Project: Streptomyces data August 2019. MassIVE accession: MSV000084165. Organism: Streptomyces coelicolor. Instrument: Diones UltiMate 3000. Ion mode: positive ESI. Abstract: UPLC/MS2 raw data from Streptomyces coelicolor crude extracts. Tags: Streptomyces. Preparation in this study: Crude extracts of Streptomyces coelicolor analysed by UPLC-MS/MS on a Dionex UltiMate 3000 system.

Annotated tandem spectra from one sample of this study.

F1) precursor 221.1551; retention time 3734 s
55.0554, int 31
57.0345, int 62 "C3H5O+ loss of C11H16O"
57.0709, int 597 "C4H9+ loss of C10H12O2"
62.9586, int 27
69.0710, int 139 "C5H9+ loss of C9H12O2"
81.0709, int 50 "C6H9+ loss of C8H12O2"
83.0864, int 213 "C6H11+ loss of C8H10O2"
93.0707, int 39
105.0341, int 202 "C7H5O+ loss of C7H16O"
107.0863, int 149 "C8H11+ loss of C6H10O2"
109.0655, int 69 "C7H9O+ loss of C7H12O"
109.1020, int 259 "C8H13+ loss of C6H8O2"
111.0810, int 735 "C7H11O+ loss of C7H10O"
119.0856, int 60 "C9H11+ loss of C5H10O2"
121.0652, int 317 "C8H9O+ loss of C6H12O"
121.1018, int 50 "C9H13+ loss of C5H8O2"
123.0808, int 118 "C8H11O+ loss of C6H10O"
123.1176, int 42 "C9H15+ loss of C5H6O2"
133.1016, int 158 "C10H13+ loss of C4H8O2"
134.1093, int 41
135.0806, int 60 "C9H11O+ loss of C5H10O"
135.1174, int 143 "C10H15+ loss of C4H6O2"
137.0963, int 492 "C9H13O+ loss of C5H8O"
147.1166, int 35
151.0756, int 51 "C9H11O2+ loss of C5H10"
151.1116, int 47 "C10H15O+ loss of C4H6O"
151.1505, int 36
153.0911, int 434 "C9H13O2+ loss of C5H8"
165.0912, int 438 "C10H13O2+ loss of C4H8"
165.1647, int 37
175.1482, int 409 "C13H19+ loss of CH2O2"
176.1187, int 38
193.1589, int 1000 "C13H21O+ loss of CO"
203.1432, int 69 "C14H19O+ loss of H2O"
221.1530, int 419 "C14H21O2+ precursor"
Interpretation: The ion is C14H21O2+.

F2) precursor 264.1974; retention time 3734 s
88.9528, int 41
134.0604, int 632 "C8H8NO+ loss of C8H18O"
204.1763, int 56 "C14H22N+ loss of C2H4O2"
230.7832, int 38
232.1695, int 804 "C15H22NO+ loss of CH4O"
236.2023, int 38 "C15H26NO+ loss of CO"
264.1959, int 1000 "C16H26NO2+ precursor"
Interpretation: Ion C16H26NO2+, likely [M+H]+ of C16H25NO2; structure open.

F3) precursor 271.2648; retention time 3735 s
50.9299, int 16
52.0264, int 19
55.0554, int 110
57.0710, int 559 "C4H9+"
59.0502, int 38 "C3H7O+"
66.0278, int 22
69.0708, int 218 "C5H9+"
71.0865, int 312 "C5H11+"
73.0657, int 50 "C4H9O+ loss of C13H26O"
81.0710, int 94 "C6H9+ loss of C11H26O2"
83.0863, int 228 "C6H11+ loss of C11H24O2"
85.0658, int 23 "C5H9O+ loss of C12H26O"
85.1020, int 155 "C6H13+ loss of C11H22O2"
88.9606, int 21
89.0608, int 29
93.0709, int 35 "C7H9+ loss of C10H26O2"
95.0865, int 91 "C7H11+ loss of C10H24O2"
97.0658, int 38 "C6H9O+ loss of C11H26O"
97.1022, int 132 "C7H13+ loss of C10H22O2"
101.0602, int 25 "C5H9O2+ loss of C12H26"
103.0760, int 321 "C5H11O2+ loss of C12H24"
109.1017, int 27 "C8H13+ loss of C9H22O2"
111.0813, int 50 "C7H11O+ loss of C10H24O"
117.0915, int 251 "C6H13O2+ loss of C11H22"
121.1020, int 35 "C9H13+ loss of C8H22O2"
125.0966, int 33 "C8H13O+ loss of C9H22O"
131.1071, int 33 "C7H15O2+ loss of C10H20"
135.1172, int 46 "C10H15+ loss of C7H20O2"
135.8309, int 27
139.1124, int 26 "C9H15O+ loss of C8H20O"
192.1771, int 23
218.1917, int 28
224.8995, int 29
236.2026, int 95
271.2632, int 1000 "C17H35O2+ precursor"
Interpretation: Ion C17H35O2+, likely [M+H]+ of C17H34O2; structure open. Likely class: Fatty Acyls.
Candidates for C17H34O2 [M+H]+, with the chance of each: Methyl hexadecanoate, CCCCCCCCCCCCCCCC(=O)OC, p=0.38; none of these, p=0.62

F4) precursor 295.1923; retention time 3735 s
55.0190, int 24
57.0709, int 330 "C4H9+"
73.0290, int 27
83.0862, int 97 "C6H11+"
85.0292, int 804 "C4H5O2+"
97.1018, int 23
101.0239, int 354 "C4H5O3+ loss of C13H22O"
121.1011, int 35
123.0809, int 30
133.1017, int 94 "C10H13+ loss of C7H14O4"
134.0603, int 286
135.1165, int 24
137.0608, int 25
137.0967, int 22
139.1119, int 258 "C9H15O+ loss of C8H12O3"
161.0965, int 102 "C11H13O+ loss of C6H14O3"
165.0553, int 98 "C9H9O3+ loss of C8H18O"
175.1119, int 268 "C12H15O+ loss of C5H12O3"
179.1062, int 84 "C11H15O2+ loss of C6H12O2"
193.1225, int 292 "C12H17O2+ loss of C5H10O2"
203.1072, int 129
221.1173, int 1000 "C13H17O3+ loss of C4H10O"
232.1696, int 649
239.1282, int 220 "C13H19O4+ loss of C4H8"
269.2312, int 32
295.1920, int 32 "C17H27O4+ precursor"
Interpretation: Ion C17H27O4+, likely [M+H]+ of C17H26O4; structure open.

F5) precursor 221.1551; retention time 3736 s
55.0552, int 39
57.0346, int 104 "C3H5O+ loss of C11H16O"
57.0710, int 642 "C4H9+ loss of C10H12O2"
69.0707, int 143 "C5H9+ loss of C9H12O2"
81.0707, int 57 "C6H9+ loss of C8H12O2"
83.0501, int 48 "C5H7O+ loss of C9H14O"
83.0864, int 207 "C6H11+ loss of C8H10O2"
90.9776, int 35
93.0704, int 33
95.0862, int 36
105.0341, int 151 "C7H5O+ loss of C7H16O"
107.0864, int 218 "C8H11+ loss of C6H10O2"
109.0658, int 102 "C7H9O+ loss of C7H12O"
109.1018, int 320 "C8H13+ loss of C6H8O2"
111.0809, int 781 "C7H11O+ loss of C7H10O"
119.0860, int 103 "C9H11+ loss of C5H10O2"
121.0653, int 319 "C8H9O+ loss of C6H12O"
121.1015, int 93 "C9H13+ loss of C5H8O2"
123.0814, int 48 "C8H11O+ loss of C6H10O"
123.1177, int 49 "C9H15+ loss of C5H6O2"
133.1013, int 145 "C10H13+ loss of C4H8O2"
134.1092, int 60
135.0803, int 111 "C9H11O+ loss of C5H10O"
135.1169, int 39
137.0596, int 34
137.0963, int 556 "C9H13O+ loss of C5H8O"
151.0756, int 65 "C9H11O2+ loss of C5H10"
151.1118, int 174 "C10H15O+ loss of C4H6O"
153.0909, int 357 "C9H13O2+ loss of C5H8"
163.0755, int 42 "C10H11O2+ loss of C4H10"
165.0910, int 529 "C10H13O2+ loss of C4H8"
175.1483, int 500 "C13H19+ loss of CH2O2"
179.1066, int 49 "C11H15O2+ loss of C3H6"
193.1590, int 1000 "C13H21O+ loss of CO"
203.1432, int 116 "C14H19O+ loss of H2O"
221.1535, int 621 "C14H21O2+ precursor"
Interpretation: The ion is C14H21O2+.

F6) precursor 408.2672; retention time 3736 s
97.0038, int 22 "C3HN2O2+"
161.0710, int 272 "C9H9N2O+"
172.0096, int 27
343.8788, int 25
376.2387, int 327 "C24H30N3O+ loss of CH4O"
383.3366, int 27
391.2379, int 32 "C25H31N2O2+ loss of NH3"
393.2416, int 47 "C24H31N3O2+•"
408.2650, int 1000 "C25H34N3O2+ precursor"
Interpretation: Formula only (level 4): ion C25H34N3O2+; adduct uncertain.

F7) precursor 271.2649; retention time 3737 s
55.0553, int 125 "C4H7+"
57.0710, int 495 "C4H9+"
58.8994, int 19
67.0551, int 43 "C5H7+"
69.0709, int 207 "C5H9+"
71.0865, int 311 "C5H11+"
73.0658, int 33 "C4H9O+ loss of C13H26O"
79.9653, int 22
81.0708, int 46 "C6H9+ loss of C11H26O2"
83.0500, int 36 "C5H7O+ loss of C12H28O"
83.0864, int 205 "C6H11+ loss of C11H24O2"
85.1020, int 120 "C6H13+ loss of C11H22O2"
89.0608, int 39
93.0707, int 32 "C7H9+ loss of C10H26O2"
95.0863, int 111 "C7H11+ loss of C10H24O2"
97.0656, int 35 "C6H9O+ loss of C11H26O"
97.1021, int 115 "C7H13+ loss of C10H22O2"
103.0760, int 374 "C5H11O2+ loss of C12H24"
107.0859, int 31 "C8H11+ loss of C9H24O2"
109.1017, int 53 "C8H13+ loss of C9H22O2"
111.0813, int 43 "C7H11O+ loss of C10H24O"
111.1177, int 25 "C8H15+ loss of C9H20O2"
117.0915, int 184 "C6H13O2+ loss of C11H22"
121.1019, int 30 "C9H13+ loss of C8H22O2"
131.1069, int 52 "C7H15O2+ loss of C10H20"
135.1177, int 41 "C10H15+ loss of C7H20O2"
163.0210, int 24
168.8185, int 26
190.7734, int 24
192.1749, int 22
214.2355, int 23
236.2009, int 136
239.2613, int 25
271.2632, int 1000 "C17H35O2+ precursor"
Interpretation: Ion C17H35O2+, likely [M+H]+ of C17H34O2; structure open. Likely class: Fatty Acyls.
Candidates for C17H34O2 [M+H]+, with the chance of each: Methyl hexadecanoate, CCCCCCCCCCCCCCCC(=O)OC, p=0.38; none of these, p=0.62

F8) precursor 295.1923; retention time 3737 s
57.0345, int 17
57.0709, int 380 "C4H9+"
68.9088, int 20
73.0299, int 21
83.0863, int 127 "C6H11+"
85.0292, int 760 "C4H5O2+"
93.0707, int 19
101.0239, int 433 "C4H5O3+ loss of C13H22O"
117.9545, int 20
121.1017, int 74 "C9H13+ loss of C8H14O4"
133.1009, int 37
133.9315, int 19
134.0600, int 175
137.0596, int 29
137.0962, int 43 "C9H13O+ loss of C8H14O3"
139.1118, int 218 "C9H15O+ loss of C8H12O3"
161.0964, int 77 "C11H13O+ loss of C6H14O3"
165.0549, int 37
175.1119, int 280 "C12H15O+ loss of C5H12O3"
179.1072, int 89 "C11H15O2+ loss of C6H12O2"
193.1223, int 363 "C12H17O2+ loss of C5H10O2"
195.1748, int 39
203.1064, int 158
221.1173, int 1000 "C13H17O3+ loss of C4H10O"
232.1697, int 664
239.1283, int 234 "C13H19O4+ loss of C4H8"
250.1818, int 24
267.1971, int 23
295.1908, int 103 "C17H27O4+ precursor"
Interpretation: Ion C17H27O4+, likely [M+H]+ of C17H26O4; structure open.
